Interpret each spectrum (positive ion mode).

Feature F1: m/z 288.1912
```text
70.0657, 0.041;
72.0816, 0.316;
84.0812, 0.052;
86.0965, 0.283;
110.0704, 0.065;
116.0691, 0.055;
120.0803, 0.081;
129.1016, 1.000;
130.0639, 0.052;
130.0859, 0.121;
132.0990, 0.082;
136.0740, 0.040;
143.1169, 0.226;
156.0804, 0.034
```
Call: C13H26N3O4+; most likely C13H25N3O4 as [M+H]+. No structure assigned. Retention time: 216 s.
Candidates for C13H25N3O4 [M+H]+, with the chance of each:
7% Gly-Ile-Val, CCC(C)C(NC(=O)CN)C(=O)NC(C(=O)O)C(C)C
6% Gly-Val-Ile, CCC(C)C(NC(=O)C(NC(=O)CN)C(C)C)C(=O)O
87% something else
Annotated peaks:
143.1169 = C7H15N2O+ loss of C6H11NO3
136.0740 = C8H10NO+ loss of C5H16N2O3
130.0859 = C6H12NO2+ loss of C7H14N2O2
130.0639 = C9H8N+ loss of C4H18N2O4
129.1016 = C6H13N2O+ loss of C7H13NO3
120.0803 = C8H10N+ loss of C5H16N2O4
116.0691 = C5H10NO2+ loss of C8H16N2O2
110.0704 = C5H8N3+ loss of C8H18O4
86.0965 = C5H12N+
84.0812 = C5H10N+
72.0816 = C4H10N+
70.0657 = C4H8N+

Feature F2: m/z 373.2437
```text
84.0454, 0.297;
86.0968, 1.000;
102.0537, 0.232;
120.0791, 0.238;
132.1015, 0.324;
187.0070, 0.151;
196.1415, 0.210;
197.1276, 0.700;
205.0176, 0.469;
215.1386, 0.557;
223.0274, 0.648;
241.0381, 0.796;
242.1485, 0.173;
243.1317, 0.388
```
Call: C17H33N4O5+; most likely C17H32N4O5 as [M+H]+. No structure assigned. Retention time: 234 s.
Annotated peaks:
243.1317 = C11H19N2O4+ loss of C6H14N2O
242.1485 = C11H20N3O3+ loss of C6H13NO2
215.1386 = C10H19N2O3+ loss of C7H14N2O2
197.1276 = C10H17N2O2+ loss of C7H16N2O3
132.1015 = C6H14NO2+
120.0791 = C8H10N+
102.0537 = C4H8NO2+
86.0968 = C5H12N+

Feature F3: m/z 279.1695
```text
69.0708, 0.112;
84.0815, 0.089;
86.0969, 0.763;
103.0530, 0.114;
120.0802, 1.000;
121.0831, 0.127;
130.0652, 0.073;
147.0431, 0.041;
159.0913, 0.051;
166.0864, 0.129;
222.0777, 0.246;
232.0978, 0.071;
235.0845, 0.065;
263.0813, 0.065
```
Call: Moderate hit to H-Leu-Phe-OH, C(Cc1ccccc1)(NC(=O)C(N)CC(C)C)C(=O)O; C15H22N2O3 as [M+H]+. The formula is firmer than the structure. Belongs to Organic acids and derivatives > Carboxylic acids and derivatives. Retention time: 228 s.
Annotated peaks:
166.0864 = C9H12NO2+ loss of C6H11NO
120.0802 = C8H10N+ loss of C7H13NO3
103.0530 = C8H7+ loss of C7H16N2O3
86.0969 = C5H12N+ loss of C10H11NO3
84.0815 = C5H10N+ loss of C10H13NO3
69.0708 = C5H9+

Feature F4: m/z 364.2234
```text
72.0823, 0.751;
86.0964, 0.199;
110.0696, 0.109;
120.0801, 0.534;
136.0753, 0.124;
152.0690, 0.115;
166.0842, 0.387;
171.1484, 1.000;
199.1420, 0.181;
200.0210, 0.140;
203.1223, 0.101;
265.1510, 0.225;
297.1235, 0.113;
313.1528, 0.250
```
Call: C19H30N3O4+; most likely C19H29N3O4 as [M+H]+. No structure assigned. Class: Polypeptides. Retention time: 237 s.
Candidates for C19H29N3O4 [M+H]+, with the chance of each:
29% Val-Val-Phe, CC(C)C(N)C(=O)NC(C(=O)NC(Cc1ccccc1)C(=O)O)C(C)C
71% something else
Annotated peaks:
199.1420 = C10H19N2O2+ loss of C9H11NO2
171.1484 = C9H19N2O+ loss of C10H11NO3
166.0842 = C9H12NO2+ loss of C10H18N2O2
152.0690 = C8H10NO2+
136.0753 = C8H10NO+
120.0801 = C8H10N+
110.0696 = C5H8N3+
86.0964 = C5H12N+

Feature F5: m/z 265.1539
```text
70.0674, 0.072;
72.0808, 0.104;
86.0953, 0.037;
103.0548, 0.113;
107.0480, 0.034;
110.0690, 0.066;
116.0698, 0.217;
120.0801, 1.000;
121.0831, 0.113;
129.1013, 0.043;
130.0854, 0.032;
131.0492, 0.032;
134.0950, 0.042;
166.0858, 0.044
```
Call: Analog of Phenylalanylisoleucine (CCC(C)C(NC(=O)C(N)Cc1ccccc1)C(=O)O); mass difference -14.0157, -CH2. Formula C14H20N2O3, [M+H]+. Likely change: one CH2 fewer (demethylated form or lower homolog). The link is tentative. Retention time: 215 s.
Annotated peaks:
130.0854 = C6H12NO2+ loss of C8H9NO
120.0801 = C8H10N+ loss of C6H11NO3
116.0698 = C5H10NO2+ loss of C9H11NO
107.0480 = C7H7O+ loss of C7H14N2O2
103.0548 = C8H7+ loss of C6H14N2O3
86.0953 = C5H12N+ loss of C9H9NO3
72.0808 = C4H10N+ loss of C10H11NO3

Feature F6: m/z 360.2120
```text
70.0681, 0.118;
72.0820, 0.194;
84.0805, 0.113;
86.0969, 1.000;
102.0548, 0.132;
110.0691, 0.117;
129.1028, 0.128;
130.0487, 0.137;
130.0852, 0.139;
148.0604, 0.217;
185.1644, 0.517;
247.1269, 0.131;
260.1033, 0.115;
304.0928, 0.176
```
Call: C16H30N3O6+; most likely C16H29N3O6 as [M+H]+. No structure assigned. Retention time: 191 s.
Candidates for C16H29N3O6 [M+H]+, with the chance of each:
7% Leu-Val-Glu, CC(C)CC(N)C(=O)NC(C(=O)NC(CCC(=O)O)C(=O)O)C(C)C
6% Val-Leu-Glu, CC(C)CC(NC(=O)C(N)C(C)C)C(=O)NC(CCC(=O)O)C(=O)O
87% something else
Annotated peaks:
247.1269 = C10H19N2O5+ loss of C6H11NO
185.1644 = C10H21N2O+ loss of C6H9NO5
148.0604 = C5H10NO4+
130.0852 = C6H12NO2+
130.0487 = C5H8NO3+
129.1028 = C6H13N2O+
102.0548 = C4H8NO2+
86.0969 = C5H12N+
84.0805 = C5H10N+

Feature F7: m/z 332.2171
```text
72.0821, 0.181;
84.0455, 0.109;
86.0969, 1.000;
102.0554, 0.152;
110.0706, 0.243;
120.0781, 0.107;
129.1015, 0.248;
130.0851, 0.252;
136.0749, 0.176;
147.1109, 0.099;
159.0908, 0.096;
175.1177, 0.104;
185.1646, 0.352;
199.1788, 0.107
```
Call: C15H30N3O5+; most likely C15H29N3O5 as [M+H]+. No structure assigned. Retention time: 197 s.
Annotated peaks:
199.1788 = C11H23N2O+ loss of C4H7NO4
185.1646 = C10H21N2O+ loss of C5H9NO4
159.0908 = C10H11N2+ loss of C5H19NO5
147.1109 = C6H15N2O2+ loss of C9H15NO3
136.0749 = C8H10NO+ loss of C7H20N2O4
130.0851 = C6H12NO2+
129.1015 = C6H13N2O+
110.0706 = C5H8N3+
102.0554 = C4H8NO2+
86.0969 = C5H12N+

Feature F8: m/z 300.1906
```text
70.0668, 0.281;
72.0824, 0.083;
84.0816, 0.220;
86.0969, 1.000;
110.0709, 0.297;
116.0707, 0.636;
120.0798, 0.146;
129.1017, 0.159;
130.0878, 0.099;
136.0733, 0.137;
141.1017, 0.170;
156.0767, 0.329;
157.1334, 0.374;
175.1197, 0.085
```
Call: C14H26N3O4+; most likely C14H25N3O4 as [M+H]+. No structure assigned. Retention time: 209 s.
Annotated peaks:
157.1334 = C8H17N2O+ loss of C6H9NO3
156.0767 = C6H10N3O2+ loss of C8H16O2
141.1017 = C7H13N2O+ loss of C7H13NO3
129.1017 = C6H13N2O+ loss of C8H13NO3
120.0798 = C8H10N+ loss of C6H16N2O4
116.0707 = C5H10NO2+ loss of C9H16N2O2
110.0709 = C5H8N3+ loss of C9H18O4
86.0969 = C5H12N+
84.0816 = C5H10N+

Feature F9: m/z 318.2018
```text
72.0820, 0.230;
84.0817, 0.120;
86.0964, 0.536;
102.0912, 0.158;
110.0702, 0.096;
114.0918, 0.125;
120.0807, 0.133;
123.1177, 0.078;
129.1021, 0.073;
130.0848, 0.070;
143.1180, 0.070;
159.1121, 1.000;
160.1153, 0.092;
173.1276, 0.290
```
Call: C14H28N3O5+; most likely C14H27N3O5 as [M+H]+. No structure assigned. Class: Carboxylic acids and derivatives. Retention time: 215 s.
Candidates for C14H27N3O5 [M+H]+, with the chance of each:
13% Ser-Val-Leu, CC(C)CC(NC(=O)C(NC(=O)C(N)CO)C(C)C)C(=O)O
7% Ser-Val-Ile, CCC(C)C(NC(=O)C(NC(=O)C(N)CO)C(C)C)C(=O)O
80% something else
Annotated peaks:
173.1276 = C8H17N2O2+ loss of C6H11NO3
159.1121 = C7H15N2O2+ loss of C7H13NO3
143.1180 = C7H15N2O+ loss of C7H13NO4
130.0848 = C6H12NO2+ loss of C8H16N2O3
129.1021 = C6H13N2O+ loss of C8H15NO4
120.0807 = C8H10N+ loss of C6H18N2O5
114.0918 = C6H12NO+
110.0702 = C5H8N3+
102.0912 = C5H12NO+
86.0964 = C5H12N+
84.0817 = C5H10N+

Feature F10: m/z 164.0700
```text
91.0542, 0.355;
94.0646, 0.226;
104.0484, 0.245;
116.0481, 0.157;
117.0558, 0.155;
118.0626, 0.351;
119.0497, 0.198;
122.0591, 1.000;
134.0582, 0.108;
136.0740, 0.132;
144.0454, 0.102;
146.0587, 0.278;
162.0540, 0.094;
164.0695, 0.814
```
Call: C9H10NO2+; most likely C9H9NO2 as [M+H]+. No structure assigned. Retention time: 230 s.
Candidates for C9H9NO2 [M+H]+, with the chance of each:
25% O=C1CCc2cccc(O)c2N1
11% 5-hydroxy-3,4-dihydro-2(1h)-quinolinone, O=C1CCc2c(O)cccc2N1
6% O=C1CCc2cc(O)ccc2N1
58% something else
Annotated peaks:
164.0695 = C9H10NO2+ (precursor)
146.0587 = C9H8NO+ loss of H2O
136.0740 = C8H10NO+ loss of CO
134.0582 = C8H8NO+ loss of CH2O
122.0591 = C7H8NO+ loss of C2H2O
119.0497 = C8H7O+ loss of CH3NO
116.0481 = C8H6N+ loss of CH4O2
104.0484 = C7H6N+ loss of C2H4O2
94.0646 = C6H8N+ loss of C3H2O2
91.0542 = C7H7+ loss of C2H3NO2

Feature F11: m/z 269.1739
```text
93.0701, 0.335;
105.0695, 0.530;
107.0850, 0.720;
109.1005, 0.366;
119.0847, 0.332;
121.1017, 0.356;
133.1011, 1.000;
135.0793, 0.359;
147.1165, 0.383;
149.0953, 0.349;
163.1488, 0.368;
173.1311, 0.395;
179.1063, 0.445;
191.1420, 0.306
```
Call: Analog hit: artemisinin | CC1CCC2C(C)C(=O)OC3OC4(C)CCC1C32OO4 | [M+H]+ | delta -13.9793 | +H2 -O. So [M+H]+ of C15H24O4. The formula is firmer than the structure. Retention time: 223 s.
Annotated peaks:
191.1420 = C13H19O+ loss of C2H6O3
179.1063 = C11H15O2+ loss of C4H10O2
173.1311 = C13H17+ loss of C2H8O4
149.0953 = C10H13O+ loss of C5H12O3
147.1165 = C11H15+ loss of C4H10O4
135.0793 = C9H11O+ loss of C6H14O3
133.1011 = C10H13+ loss of C5H12O4
121.1017 = C9H13+ loss of C6H12O4
119.0847 = C9H11+ loss of C6H14O4
109.1005 = C8H13+ loss of C7H12O4
107.0850 = C8H11+ loss of C7H14O4
105.0695 = C8H9+ loss of C7H16O4
93.0701 = C7H9+ loss of C8H16O4

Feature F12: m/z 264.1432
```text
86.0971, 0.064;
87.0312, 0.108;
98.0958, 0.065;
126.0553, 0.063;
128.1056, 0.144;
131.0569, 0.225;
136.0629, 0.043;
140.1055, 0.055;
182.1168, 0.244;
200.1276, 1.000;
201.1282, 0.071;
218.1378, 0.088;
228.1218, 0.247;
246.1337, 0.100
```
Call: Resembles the [M+H]+ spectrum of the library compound (CC(C)(C)C(N)C(=O)OCC(=O)C(O)C(O)C(O)CO, m/z 294.1547); the precursor differs by -CH2O. Formula C11H21NO6, [M+H]+. Treat the relationship as a lead only. Retention time: 45 s.
Annotated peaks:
246.1337 = C11H20NO5+ loss of H2O
228.1218 = C11H18NO4+ loss of 2 H2O
218.1378 = C10H20NO4+ loss of CH2O2
200.1276 = C10H18NO3+ loss of CH2O2 + H2O
182.1168 = C10H16NO2+ loss of CH6O4
140.1055 = C8H14NO+ loss of C3H8O5
128.1056 = C7H14NO+ loss of C4H8O5
126.0553 = C6H8NO2+ loss of C5H14O4
98.0958 = C6H12N+ loss of C5H10O6
86.0971 = C5H12N+ loss of C6H10O6

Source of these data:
Organism: Mus musculus
MS platform: maXis
Study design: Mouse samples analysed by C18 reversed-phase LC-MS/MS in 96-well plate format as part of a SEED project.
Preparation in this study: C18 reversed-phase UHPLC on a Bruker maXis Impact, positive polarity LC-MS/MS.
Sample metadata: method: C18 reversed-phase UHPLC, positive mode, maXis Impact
Data set: SEED - select analysis files
